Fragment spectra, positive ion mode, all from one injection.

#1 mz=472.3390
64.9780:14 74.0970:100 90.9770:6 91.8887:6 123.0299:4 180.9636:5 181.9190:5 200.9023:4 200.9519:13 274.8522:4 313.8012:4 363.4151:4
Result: No confident match or formula. It comes off at 336 s.

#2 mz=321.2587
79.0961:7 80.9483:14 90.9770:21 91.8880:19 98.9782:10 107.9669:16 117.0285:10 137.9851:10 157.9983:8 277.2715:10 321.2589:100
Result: No confident match or formula. It comes off at 336 s.

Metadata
Acquired on: Q Exactive
Study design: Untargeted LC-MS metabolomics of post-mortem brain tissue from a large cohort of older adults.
Run type: blank
Data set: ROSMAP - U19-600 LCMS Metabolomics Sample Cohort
